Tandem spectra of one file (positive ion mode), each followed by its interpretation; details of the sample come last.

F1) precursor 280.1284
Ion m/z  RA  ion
120.0807  100  C8H10N+ (loss of C5H8N2O4)
84.0809  70  C5H10N+ (loss of C8H8N2O4)
177.1022  70  C10H13N2O+ (loss of C3H5NO3)
200.0704  46  C12H10NO2+ (loss of CH8N2O2)
204.0439  44
70.0654  41  C4H8N+
86.0962  38  C5H12N+ (loss of C8H6N2O4)
116.0708  28  C5H10NO2+ (loss of C8H8N2O2)
149.0237  27  C8H5O3+ (loss of C5H13N3O)
246.0761  26
72.0810  26  C4H10N+
124.0869  20  C6H10N3+ (loss of C7H8O4)
87.0554  18  C3H7N2O+ (loss of C10H11NO3)
175.0861  17  C10H11N2O+ (loss of C3H7NO3)
Call: Ion C13H18N3O4+, likely [M+H]+ of C13H17N3O4; structure open. Class: Carboxylic acids and derivatives. Confidence 0.97. RT 50 s.
Chance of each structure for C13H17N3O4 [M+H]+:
- asparaginyl-phenylalanine, NC(=O)CC(N)C(=O)NC(Cc1ccccc1)C(=O)O 12%
- Gly-Phe-Gly, NCC(=O)NC(Cc1ccccc1)C(=O)NCC(=O)O 5%
- other 83%

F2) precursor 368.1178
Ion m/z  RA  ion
252.0725  100  C9H10N5O4+ (loss of C5H8O3)
84.0809  22  C5H10N+
110.0712  14  C5H8N3+
162.0774  13  C7H8N5+
70.0654  13  C4H8N+
253.0759  12
234.0620  11
136.0620  8  C5H6N5+
86.0965  7  C5H12N+
130.0863  7
207.1134  6  C11H15N2O2+ (loss of C3H3N3O5)
72.0811  6  C4H10N+
117.0545  6  C5H9O3+
192.0511  6
Call: Ion C14H18N5O7+, likely [M+H]+ of C14H17N5O7; structure open. Confidence 0.97. RT 43 s.
Chance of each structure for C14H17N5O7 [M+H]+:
- O=C(O)CC(Nc1ncnc2c1ncn2C1CC(O)C(CO)O1)C(=O)O (in silico) 22%
- other 78%

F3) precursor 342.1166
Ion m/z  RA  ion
116.0705  100  C5H10NO2+
84.0809  92  C5H10N+
70.0654  81  C4H8N+
306.0963  65  C15H16NO6+ (loss of 2 H2O)
120.0807  49  C8H10N+
324.1075  40  C15H18NO7+ (loss of H2O)
278.1018  39  C14H16NO5+ (loss of CH2O2 + H2O)
244.0966  33  C14H14NO3+ (loss of CH6O5)
198.0910  28  C13H12NO+ (loss of C2H8O7)
72.0810  26  C4H10N+
86.0964  23  C5H12N+
91.0542  23  C7H7+
130.0862  22
166.0861  22  C9H12NO2+ (loss of C6H8O6)
Call: Ion C15H20NO8+, likely [M+H]+ of C15H19NO8; structure open. Confidence 0.95. RT 31 s.
Chance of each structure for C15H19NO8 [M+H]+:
- O=C(O)C(Cc1ccccc1)NC(=O)C1OC(O)C(O)C(O)C1O (in silico) 15%
- O=CC(O)C(O)C(O)C(O)C(=O)NC(Cc1ccccc1)C(=O)O (in silico) 3%
- other 82%

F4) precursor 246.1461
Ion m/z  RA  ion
166.0863  100  C9H12NO2+ (loss of CH8N2O2)
212.0917  96
141.1021  67  C7H13N2O+ (loss of C3H7NO3)
86.0965  64  C5H12N+ (loss of C5H8N2O4)
87.0554  59  C3H7N2O+ (loss of C7H13NO3)
187.1076  53  C8H15N2O3+ (loss of C2H5NO)
116.0706  48  C5H10NO2+ (loss of C5H10N2O2)
229.1181  45  C10H17N2O4+ (loss of NH3)
84.0809  34  C5H10N+ (loss of C5H10N2O4)
132.1019  30  C6H14NO2+ (loss of C4H6N2O2)
69.0702  26  C5H9+ (loss of C5H11N3O4)
183.1127  25  C9H15N2O2+ (loss of CH5NO2)
104.0528  23
110.0236  22  C5H4NO2+ (loss of C5H16N2O2)
Call: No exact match. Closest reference: aspartylleucine, CC(C)CC(NC(=O)C(N)CC(=O)O)C(=O)O ([M+H]+ 247.1288), shifted by -0.9840 (+HN -O). Formula C10H19N3O4, [M+H]+. The scaffold is a hypothesis. RT 34 s.

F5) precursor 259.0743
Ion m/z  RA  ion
142.0321  100  C6H8NOS+ (loss of C4H7NO3)
241.0641  35  C10H13N2O3S+ (loss of H2O)
84.0809  16  C5H10N+ (loss of C5H5NO4S)
170.0271  15  C7H8NO2S+ (loss of C3H7NO2)
232.0714  12
259.0742  10  C10H15N2O4S+ precursor
86.0965  9  C5H12N+ (loss of C5H3NO4S)
143.0354  6
114.0370  6  C5H8NS+ (loss of C5H7NO4)
70.0654  5  C4H8N+ (loss of C6H7NO4S)
199.0536  5  C8H11N2O2S+ (loss of C2H4O2)
72.0810  5  C4H10N+ (loss of C6H5NO4S)
130.0860  4
242.0665  4
Call: Ion C10H15N2O4S+, likely [M+H]+ of C10H14N2O4S; structure open. Confidence 0.93. RT 78 s.

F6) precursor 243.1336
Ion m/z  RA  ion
86.0965  100  C5H12N+ (loss of C6H7NO4)
84.0809  53  C5H10N+ (loss of C6H9NO4)
132.1018  35  C6H14NO2+ (loss of C5H5NO2)
70.0654  35  C4H8N+ (loss of C7H11NO4)
197.1282  31  C10H17N2O2+ (loss of CH2O2)
84.0444  31  C4H6NO+ (loss of C7H13NO3)
180.0652  29  C9H10NO3+ (loss of C2H9NO)
129.1021  22  C6H13N2O+ (loss of C5H6O3)
165.0911  21  C10H13O2+ (loss of CH6N2O2)
149.0599  20  C9H9O2+ (loss of C2H10N2O2)
72.0811  19  C4H10N+ (loss of C7H9NO4)
116.0704  16  C5H10NO2+ (loss of C6H9NO2)
171.0765  14  C7H11N2O3+ (loss of C4H8O)
110.0711  10
Call: Ion C11H19N2O4+, likely [M+H]+ of C11H18N2O4; structure open. Confidence 0.84. RT 44 s.
Chance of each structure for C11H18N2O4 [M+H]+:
- PyroglutamylIsoleucine, CCC(C)C(NC(=O)C1CCC(=O)N1)C(=O)O 7%
- Pyroglutamylleucine, CC(C)CC(NC(=O)C1CCC(=O)N1)C(=O)O 5%
- other 88%

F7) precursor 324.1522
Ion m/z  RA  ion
120.0807  100  C8H10N+
84.0809  92  C5H10N+
166.0612  90  C7H8N3O2+ (loss of C8H14O3)
177.1023  70  C10H13N2O+ (loss of C5H9NO4)
70.0654  41  C4H8N+
130.0863  37
86.0966  35  C5H12N+
60.0562  27
116.0704  22  C5H10NO2+
154.0499  22  C7H8NO3+ (loss of C8H14N2O2)
104.0528  18
261.1232  17  C14H17N2O3+ (loss of CH5NO2)
129.1019  16  C6H13N2O+ (loss of C9H9NO4)
120.0657  15  C4H10NO3+
Call: Ion C15H22N3O5+, likely [M+H]+ of C15H21N3O5; structure open. Confidence 0.96. RT 60 s.
Chance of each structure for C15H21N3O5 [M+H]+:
- Gly-Phe-Thr, CC(O)C(NC(=O)C(Cc1ccccc1)NC(=O)CN)C(=O)O 10%
- other 90%

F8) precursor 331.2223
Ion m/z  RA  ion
84.0809  100  C5H10N+
130.0862  80
331.2220  61  C16H31N2O5+ precursor
86.0965  48  C5H12N+
149.0597  45  C9H9O2+ (loss of C7H22N2O3)
116.0706  31  C5H10NO2+
70.0654  27  C4H8N+
268.1901  18  C15H26NO3+ (loss of CH5NO2)
72.0810  17  C4H10N+
187.1440  13  C9H19N2O2+ (loss of C7H12O3)
199.1800  11  C11H23N2O+ (loss of C5H8O4)
84.0445  9  C4H6NO+
184.0430  7
129.1019  7  C6H13N2O+
Call: Ion C16H31N2O5+, likely [M+H]+ of C16H30N2O5; structure open. Confidence 0.74. RT 81 s.

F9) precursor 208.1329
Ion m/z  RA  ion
208.1331  100  C12H18NO2+ precursor
84.0808  46  C5H10N+ (loss of C7H8O2)
108.0808  35  C7H10N+ (loss of C5H8O2)
84.9597  26
148.1120  25  C10H14N+ (loss of C2H4O2)
70.0655  17  C4H8N+ (loss of C8H10O2)
149.0598  14  C9H9O2+ (loss of C3H9N)
131.0492  14  C9H7O+ (loss of C3H11NO)
101.0597  14  C5H9O2+ (loss of C7H9N)
120.0807  12  C8H10N+ (loss of C4H8O2)
55.0547  9  C4H7+ (loss of C8H11NO2)
72.0810  9  C4H10N+ (loss of C8H8O2)
134.0965  8  C9H12N+ (loss of C3H6O2)
184.9691  8
Call: The ion is C12H18NO2+. Confidence 0.99. RT 36 s.

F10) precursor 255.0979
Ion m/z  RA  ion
191.0814  100  C10H11N2O2+ (loss of CH2O2 + H2O)
164.0706  85  C9H10NO2+ (loss of C2H5NO3)
120.0808  60  C8H10N+ (loss of C3H5NO5)
70.0654  48  C4H8N+ (loss of C7H7NO5)
116.0706  43  C5H10NO2+ (loss of C6H5NO3)
147.0917  35  C9H11N2+ (loss of C2H4O5)
255.0972  30  C11H15N2O5+ precursor
84.0809  29  C5H10N+ (loss of C6H5NO5)
148.0756  25  C9H10NO+ (loss of C2H5NO4)
209.0916  18  C10H13N2O3+ (loss of CH2O2)
232.9280  16
183.1127  12  C9H15N2O2+ (loss of C2O3)
140.0339  12  C6H6NO3+ (loss of C5H9NO2)
192.0846  12
Call: The ion is C11H15N2O5+. Confidence 0.99. RT 67 s.

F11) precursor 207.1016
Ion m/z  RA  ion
147.0804  100  C10H11O+ (loss of C2H4O2)
119.0855  57  C9H11+ (loss of C3H4O3)
84.9598  54
178.0494  45
143.0855  38  C11H11+ (loss of CH2O2 + H2O)
105.0699  33  C8H9+ (loss of C4H6O3)
129.0698  28  C10H9+ (loss of C2H6O3)
207.1002  23  C12H15O3+ precursor
149.0597  22  C9H9O2+ (loss of C3H6O)
143.9966  20
91.0542  19  C7H7+ (loss of C5H8O3)
189.0909  18  C12H13O2+ (loss of H2O)
161.0961  17  C11H13O+ (loss of CH2O2)
184.9693  15
Call: The ion is C12H15O3+. Confidence 1.00. RT 80 s.
Chance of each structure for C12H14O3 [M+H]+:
- CC(=O)C=CC=CC=CC1CCC(=O)O1 (in silico) 6%
- 1,5,5a,6,7,8a,9,9a-octahydroazuleno[6,7-b]furan-2,8-dione, O=C1CC2CC3C(=O)CCC3CC=C2O1 6%
- other 88%

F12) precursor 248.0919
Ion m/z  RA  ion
202.0861  100  C12H12NO2+ (loss of CH2O2)
123.0440  24  C7H7O2+ (loss of C6H7NO2)
165.0546  19  C9H9O3+ (loss of C4H5NO)
203.0896  16
147.0440  12  C9H7O2+ (loss of C4H7NO2)
119.0492  8  C8H7O+ (loss of C5H7NO3)
84.0809  6
200.0702  5
232.0961  3
70.0653  2
220.0971  2
146.0599  2
231.1124  2
124.0868  2
Call: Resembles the [M+H]+ spectrum of a known compound (O=C(O)C(Cc1ccc(O)cc1)Nc1ccc(O)cc1, m/z 274.1074); the precursor differs by -C2H2. Formula C13H13NO4, [M+H]+. The scaffold is a hypothesis. RT 77 s.

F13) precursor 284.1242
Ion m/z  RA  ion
249.0868  100  C12H13N2O4+ (loss of H2O + NH3)
84.0809  52  C5H10N+
203.0816  38  C11H11N2O2+ (loss of CH7NO3)
221.0922  34  C11H13N2O3+ (loss of CH5NO2)
267.0967  28  C12H15N2O5+ (loss of NH3)
284.1237  25  C12H18N3O5+ precursor
70.0654  21  C4H8N+
130.0861  17
250.0897  14
241.1180  13  C11H17N2O4+ (loss of HNCO)
134.0965  12  C9H12N+ (loss of C3H6N2O5)
86.0964  11  C5H12N+ (loss of C7H6N2O5)
72.0811  9  C4H10N+
242.0332  8
Call: The ion is C12H18N3O5+. Confidence 0.99. RT 43 s.

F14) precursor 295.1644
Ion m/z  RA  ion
295.1643  100  C15H23N2O4+ precursor
195.1125  30  C10H15N2O2+ (loss of C5H8O2)
101.0596  9  C5H9O2+ (loss of C10H14N2O2)
55.0547  6  C4H7+
84.0808  4  C5H10N+
196.1160  4
70.0654  3  C4H8N+
133.0758  3  C8H9N2+ (loss of C7H14O4)
83.0492  3  C5H7O+
95.0603  2  C5H7N2+
177.1019  2  C10H13N2O+ (loss of C5H10O3)
130.0860  2
86.0965  2  C5H12N+
112.0754  1
Call: The ion is C15H23N2O4+. Confidence 1.00. RT 97 s.

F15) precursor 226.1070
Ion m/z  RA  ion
226.1073  100  C11H16NO4+ precursor
126.0549  54  C6H8NO2+ (loss of C5H8O2)
70.0654  50  C4H8N+ (loss of C7H8O4)
116.0705  34  C5H10NO2+ (loss of C6H6O2)
84.0808  32  C5H10N+ (loss of C6H6O4)
180.0655  29  C9H10NO3+ (loss of C2H6O)
120.0809  21  C8H10N+ (loss of C3H6O4)
136.0756  19  C8H10NO+ (loss of C3H6O3)
101.0595  19  C5H9O2+ (loss of C6H7NO2)
182.0812  14  C9H12NO3+ (loss of C2H4O)
55.0548  13  C4H7+ (loss of C7H9NO4)
183.1126  13
86.0966  12  C5H12N+ (loss of C6H4O4)
152.0703  12  C8H10NO2+ (loss of C3H6O2)
Call: Ion C11H16NO4+, likely [M+H]+ of C11H15NO4; structure open. Confidence 0.92. RT 52 s.

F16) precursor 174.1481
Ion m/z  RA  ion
174.1488  100  C9H20NO2+ precursor
60.0812  21  C3H10N+ (loss of C6H10O2)
128.9507  12
86.0965  10  C5H12N+ (loss of C4H8O2)
128.0704  10
70.0654  8  C4H8N+ (loss of C5H12O2)
150.0144  7
85.0285  7  C4H5O2+ (loss of C5H15N)
84.0809  7  C5H10N+ (loss of C4H10O2)
146.9613  7
58.0656  6  C3H8N+ (loss of C6H12O2)
72.0811  6  C4H10N+ (loss of C5H10O2)
105.9348  5
116.0705  5  C5H10NO2+ (loss of C4H10)
Call: The ion is C9H20NO2+. Confidence 1.00. RT 27 s.

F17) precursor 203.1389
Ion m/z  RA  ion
132.1019  100  C6H14NO2+ (loss of C3H5NO)
86.0966  72  C5H12N+ (loss of C4H7NO3)
72.0810  69  C4H10N+ (loss of C5H9NO3)
60.0449  59  C2H6NO+ (loss of C7H13NO2)
84.0808  38  C5H10N+ (loss of C4H9NO3)
126.0552  36  C6H8NO2+ (loss of C3H11NO)
186.1124  33  C9H16NO3+ (loss of NH3)
100.0393  26  C4H6NO2+ (loss of C5H13NO)
186.0579  26
156.1019  25  C8H14NO2+ (loss of CH5NO)
143.1178  24  C7H15N2O+ (loss of C2H4O2)
112.0756  19  C6H10NO+ (loss of C3H9NO2)
138.0546  18
139.9820  18
Call: The ion is C9H19N2O3+. Class: Carboxylic acids and derivatives. Confidence 1.00. RT 48 s.

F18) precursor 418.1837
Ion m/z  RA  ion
84.0809  100  C5H10N+
418.1812  30  C17H28N3O9+ precursor
116.0705  28  C5H10NO2+
70.0654  28  C4H8N+
212.0914  22  C10H14NO4+
244.1654  20  C11H22N3O3+ (loss of C6H6O6)
240.0863  16  C11H14NO5+ (loss of C6H14N2O4)
258.0963  15  C11H16NO6+ (loss of C6H12N2O3)
72.0810  15  C4H10N+
86.0965  14  C5H12N+
130.0863  13
110.0713  13  C5H8N3+
129.1021  12  C6H13N2O+
275.1230  7  C11H19N2O6+ (loss of C6H9NO3)
Call: Ion C17H28N3O9+, likely [M+H]+ of C17H27N3O9; structure open. Confidence 0.93. RT 26 s.

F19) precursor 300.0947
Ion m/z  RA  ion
300.0947  100  C13H15N3NaO4+ precursor
116.0705  17  C5H10NO2+ (loss of C8H5N2NaO2)
70.0654  13  C4H8N+
86.0965  12  C5H12N+
84.0808  11  C5H10N+
157.1334  5
72.0810  4  C4H10N+
110.0710  3  C5H8N3+ (loss of C8H7NaO4)
130.0862  2
120.0806  2  C8H10N+ (loss of C5H5N2NaO4)
84.0444  2  C4H6NO+
142.0860  2  C7H12NO2+ (loss of C6H3N2NaO2)
129.1018  2
121.0645  2  C8H9O+ (loss of C5H6N3NaO3)
Call: The ion is C13H15N3NaO4+. This ion alone may not settle the call. Confidence 0.93. RT 88 s.

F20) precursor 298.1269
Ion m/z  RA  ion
280.1173  100  C14H18NO5+ (loss of H2O)
234.1123  86  C13H16NO3+ (loss of CH2O2 + H2O)
262.1069  41  C14H16NO4+ (loss of 2 H2O)
120.0808  40  C8H10N+ (loss of C6H10O6)
84.0809  21  C5H10N+
131.0577  20
281.1206  19
132.0807  17  C9H10N+ (loss of C5H10O6)
235.1158  15
166.0861  12  C9H12NO2+ (loss of C5H8O4)
252.1222  11  C13H18NO4+ (loss of CH2O2)
216.1019  11  C13H14NO2+ (loss of CH6O4)
144.0809  10  C10H10N+ (loss of C4H10O6)
91.0542  9  C7H7+
Call: Ion C14H20NO6+, likely [M+H]+ of C14H19NO6; structure open. Confidence 0.96. RT 42 s.
Chance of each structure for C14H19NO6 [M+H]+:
- O=C(O)C(Cc1ccccc1)NCC1(O)OCC(O)C1O 24%
- O=C(O)C(Cc1ccccc1)NCC(=O)C(O)C(O)CO 19%
- other 57%

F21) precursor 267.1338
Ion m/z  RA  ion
267.1338  100  C13H19N2O4+ precursor
84.0809  44  C5H10N+ (loss of C8H9NO4)
150.0775  42  C8H10N2O+•
120.0444  26  C7H6NO+ (loss of C6H13NO3)
155.0426  18
86.0965  17  C5H12N+ (loss of C8H7NO4)
123.0439  17  C7H7O2+ (loss of C6H12N2O2)
70.0655  16  C4H8N+ (loss of C9H11NO4)
165.0544  10  C9H9O3+ (loss of C4H10N2O)
72.0811  9  C4H10N+ (loss of C9H9NO4)
222.1110  9  C12H16NO3+ (loss of CH3NO)
101.0597  9  C5H9O2+ (loss of C8H10N2O2)
120.0807  9  C8H10N+ (loss of C5H9NO4)
250.1556  8
Call: Ion C13H19N2O4+, likely [M+H]+ of C13H18N2O4; structure open. Confidence 0.83. RT 34 s.

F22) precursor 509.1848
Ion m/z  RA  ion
136.0757  100  C8H10NO+
116.0706  41  C5H10NO2+
84.0808  35  C5H10N+
70.0654  31  C4H8N+
86.0963  18  C5H12N+
72.0810  12  C4H10N+
129.1020  11  C6H13N2O+
110.0713  6  C5H8N3+
81.0335  6  C5H5O+
84.0445  6  C4H6NO+
137.0786  5
214.0870  5  C13H12NO2+
170.0603  5  C11H8NO+
279.1327  5  C14H19N2O4+
Call: Ion C22H29N4O10+, likely [M+H]+ of C22H28N4O10; structure open. Confidence 0.95. RT 91 s.
Chance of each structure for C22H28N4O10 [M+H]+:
- NC(CC(=O)O)C(=O)NC(CC(=O)O)C(=O)NC(Cc1ccc(O)cc1)C(=O)N1CCCC1C(=O)O (in silico) 19%
- other 81%

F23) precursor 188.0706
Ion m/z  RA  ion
170.0600  100  C11H8NO+ (loss of H2O)
188.0706  45  C11H10NO2+ precursor
146.0601  34  C9H8NO+ (loss of C2H2O)
142.0651  19  C10H8N+ (loss of CH2O2)
88.0216  15
171.0638  13
55.9349  12
163.9402  12
128.9505  11
84.0809  11
181.9510  10
105.9348  9
144.0808  9  C10H10N+ (loss of CO2)
123.0804  8
Call: The ion is C11H10NO2+. Confidence 1.00. RT 92 s.

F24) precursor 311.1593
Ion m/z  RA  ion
311.1589  100  C15H23N2O5+ precursor
84.0809  36  C5H10N+
140.0706  27  C7H10NO2+ (loss of C8H13NO3)
70.0654  24  C4H8N+
86.0965  16  C5H12N+
130.0864  15
169.1335  14  C9H17N2O+ (loss of C6H6O4)
116.0705  13  C5H10NO2+ (loss of C10H13NO3)
294.1324  12  C15H20NO5+ (loss of NH3)
120.0805  9  C8H10N+ (loss of C7H13NO5)
248.1276  9  C14H18NO3+ (loss of CH5NO2)
72.0810  9  C4H10N+
276.1216  9  C15H18NO4+ (loss of H2O + NH3)
156.0767  7
Call: Ion C15H23N2O5+, likely [M+H]+ of C15H22N2O5; structure open. Confidence 0.71. RT 51 s.

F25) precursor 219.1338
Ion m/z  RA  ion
90.0549  100  C3H8NO2+ (loss of C6H11NO2)
202.1071  35  C9H16NO4+ (loss of NH3)
60.0448  33  C2H6NO+ (loss of C7H13NO3)
132.1018  32  C6H14NO2+ (loss of C3H5NO2)
86.0964  27  C5H12N+ (loss of C4H7NO4)
184.0967  25  C9H14NO3+ (loss of H2O + NH3)
173.1284  21  C8H17N2O2+ (loss of CH2O2)
116.0341  16  C4H6NO3+ (loss of C5H13NO)
124.0755  11  C7H10NO+ (loss of C2H9NO3)
202.1433  10
72.0446  8  C3H6NO+ (loss of C6H13NO3)
103.0753  8  C5H11O2+ (loss of C4H8N2O2)
98.0236  7  C4H4NO2+ (loss of C5H15NO2)
85.0648  7  C5H9O+ (loss of C4H10N2O3)
Call: Ion C9H19N2O4+, likely [M+H]+ of C9H18N2O4; structure open. Class: Carboxylic acids and derivatives. Confidence 0.96. RT 33 s.
Chance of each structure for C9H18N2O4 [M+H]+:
- Pantothenamide, CC(C)(CO)C(O)C(=O)NCCC(N)=O 47%
- CC(C)(CN)C(O)C(=O)NCCC(=O)O 4%
- other 49%

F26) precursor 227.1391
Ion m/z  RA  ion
84.0809  100  C5H10N+ (loss of C6H9NO3)
227.1389  73  C11H19N2O3+ precursor
111.0440  28  C6H7O2+ (loss of C5H12N2O)
139.0389  22  C7H7O3+ (loss of C4H12N2)
70.0654  18  C4H8N+ (loss of C7H11NO3)
182.0444  11
126.0549  10  C6H8NO2+ (loss of C5H11NO)
110.0601  9  C6H8NO+ (loss of C5H11NO2)
86.0965  9  C5H12N+ (loss of C6H7NO3)
208.0960  8
84.0444  8  C4H6NO+ (loss of C7H13NO2)
154.0499  8  C7H8NO3+ (loss of C4H11N)
180.0651  8
138.0549  7  C7H8NO2+ (loss of C4H11NO)
Call: Ion C11H19N2O3+, likely [M+H]+ of C11H18N2O3; structure open. Confidence 0.91. RT 27 s.
Chance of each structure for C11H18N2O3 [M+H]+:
- 1-(piperidine-2-carbonyl)pyrrolidine-2-carboxylic acid, O=C(O)C1CCCN1C(=O)C1CCCCN1 16%
- NC1(C(=O)N2CCCC2C(=O)O)CCCC1 3%
- other 81%

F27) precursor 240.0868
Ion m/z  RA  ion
84.0809  100  C5H10N+ (loss of C6H4O5)
70.0654  48  C4H8N+ (loss of C7H6O5)
194.0811  42  C10H12NO3+ (loss of CH2O2)
240.0856  39  C11H14NO5+ precursor
86.0965  32
116.0705  24  C5H10NO2+ (loss of C6H4O3)
227.0669  24
120.0808  23  C8H10N+ (loss of C3H4O5)
89.0596  22  C4H9O2+ (loss of C7H5NO3)
152.0705  22  C8H10NO2+ (loss of C3H4O3)
95.0491  22  C6H7O+ (loss of C5H7NO4)
128.0706  21  C6H10NO2+ (loss of C5H4O3)
87.0440  20  C4H7O2+ (loss of C7H7NO3)
222.0762  19  C11H12NO4+ (loss of H2O)
Call: Ion C11H14NO5+, likely [M+H]+ of C11H13NO5; structure open. Confidence 0.88. RT 46 s.

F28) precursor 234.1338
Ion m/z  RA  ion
90.0550  100  C3H8NO2+ (loss of C7H12O3)
84.0809  66  C5H10N+ (loss of C5H10O5)
234.1330  42  C10H20NO5+ precursor
72.0810  39  C4H10N+ (loss of C6H10O5)
198.1121  35  C10H16NO3+ (loss of 2 H2O)
216.1233  28  C10H18NO4+ (loss of H2O)
57.0704  27  C4H9+ (loss of C6H11NO5)
86.0964  27  C5H12N+ (loss of C5H8O5)
210.9507  25
84.9598  24
109.0648  23  C7H9O+ (loss of C3H11NO4)
70.0655  22  C4H8N+ (loss of C6H12O5)
147.0440  21
74.0603  20  C3H8NO+ (loss of C7H12O4)
Call: Ion C10H20NO5+, likely [M+H]+ of C10H19NO5; structure open. Confidence 0.93. RT 74 s.
Chance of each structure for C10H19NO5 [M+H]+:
- CC(O)C(C)(C)C(O)C(=O)NCCC(=O)O 36%
- other 64%

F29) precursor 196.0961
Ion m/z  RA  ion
196.0966  100  C10H14NO3+ precursor
96.0444  67  C5H6NO+ (loss of C5H8O2)
89.0597  28  C4H9O2+ (loss of C6H5NO)
84.0809  7  C5H10N+ (loss of C5H4O3)
133.0859  7
178.0861  7  C10H12NO2+ (loss of H2O)
110.0713  6
59.0496  4  C3H7O+ (loss of C7H7NO2)
134.0966  4  C9H12N+ (loss of CH2O3)
89.0421  4
177.0542  4
97.0476  3
70.0655  3  C4H8N+ (loss of C6H6O3)
150.0912  2
Call: The ion is C10H14NO3+. Confidence 0.92. RT 32 s.

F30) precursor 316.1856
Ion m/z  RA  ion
70.0654  100  C4H8N+
84.0809  94  C5H10N+
116.0705  94  C5H10NO2+
86.0965  84  C5H12N+
215.1391  42  C10H19N2O3+ (loss of C4H7NO2)
72.0810  41  C4H10N+
149.0597  35  C9H9O2+ (loss of C5H17N3O3)
200.1394  33  C9H18N3O2+ (loss of C5H8O3)
130.0862  30
173.1282  23  C8H17N2O2+ (loss of C6H9NO3)
74.0603  17  C3H8NO+
129.1023  17  C6H13N2O+ (loss of C8H13NO4)
171.1130  16  C8H15N2O2+ (loss of C6H11NO3)
203.1023  15  C8H15N2O4+ (loss of C6H11NO)
Call: Ion C14H26N3O5+, likely [M+H]+ of C14H25N3O5; structure open. Class: Polypeptides. Confidence 0.94. RT 32 s.

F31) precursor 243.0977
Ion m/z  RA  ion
127.0501  100  C5H7N2O2+ (loss of C5H8O3)
117.0546  24  C5H9O3+ (loss of C5H6N2O2)
84.0809  14
99.0440  13  C5H7O2+ (loss of C5H8N2O3)
70.0654  10
86.0965  6
210.0874  6
128.0538  6
81.0337  6  C5H5O+ (loss of C5H10N2O4)
69.0338  4  C4H5O+ (loss of C6H10N2O4)
84.0445  4  C4H6NO+ (loss of C6H9NO4)
71.0495  3  C4H7O+ (loss of C6H8N2O4)
73.0286  3  C3H5O2+ (loss of C7H10N2O3)
225.1235  3
Call: Tentative: Thymidine (C10H14N2O5, [M+H]+), Cc1cn(C2CC(O)C(CO)O2)c(=O)[nH]c1=O, or a close isomer. RT 30 s.

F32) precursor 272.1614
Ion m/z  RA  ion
116.0706  100  C5H10NO2+ (loss of C7H12N2O2)
84.0809  48  C5H10N+ (loss of C7H12N2O4)
70.0654  33  C4H8N+
171.0765  32  C7H11N2O3+ (loss of C5H11NO)
129.1022  32  C6H13N2O+ (loss of C6H9NO3)
127.0390  29  C6H7O3+ (loss of C6H15N3O)
72.0811  27  C4H10N+
86.0965  24  C5H12N+ (loss of C7H10N2O4)
153.0658  19  C7H9N2O2+ (loss of C5H13NO2)
227.1025  12  C10H15N2O4+ (loss of C2H7N)
128.1070  11  C7H14NO+ (loss of C5H8N2O3)
130.0862  11
272.1600  10  C12H22N3O4+ precursor
184.1072  9  C8H14N3O2+ (loss of C4H8O2)
Call: Ion C12H22N3O4+, likely [M+H]+ of C12H21N3O4; structure open. Class: Carboxylic acids and derivatives. Confidence 0.96. RT 37 s.
Chance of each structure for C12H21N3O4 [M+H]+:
- Gly-Val-Pro, CC(C)C(NC(=O)CN)C(=O)N1CCCC1C(=O)O 13%
- CCC(C)C(NC(N)=O)C(=O)N1CCCC1C(=O)O (in silico) 4%
- other 83%

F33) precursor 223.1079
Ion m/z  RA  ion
120.0807  100  C8H10N+ (loss of C3H5NO3)
166.0863  58  C9H12NO2+ (loss of C2H3NO)
177.1022  20  C10H13N2O+ (loss of CH2O2)
165.0546  16  C9H9O3+ (loss of C2H6N2)
58.0656  14  C3H8N+ (loss of C8H7NO3)
93.0699  11  C7H9+ (loss of C4H6N2O3)
119.0491  10  C8H7O+ (loss of C3H8N2O2)
121.0840  9
178.1225  8
200.9721  8
121.0647  8  C8H9O+ (loss of C3H6N2O2)
155.9746  7
167.0897  6
223.1111  6
Call: Ion C11H15N2O3+, likely [M+H]+ of C11H14N2O3; structure open. Confidence 0.77. RT 51 s.
Chance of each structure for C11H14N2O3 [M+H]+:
- Glycyl-phenylalanine, NCC(=O)NC(Cc1ccccc1)C(=O)O 11%
- other 89%

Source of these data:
Sample origin: Mus musculus
Acquired on: Q Exactive
Strain: C57BL/6N
Material: feces
Method: C18 UHPLC, Q Exactive, positive mode
Project: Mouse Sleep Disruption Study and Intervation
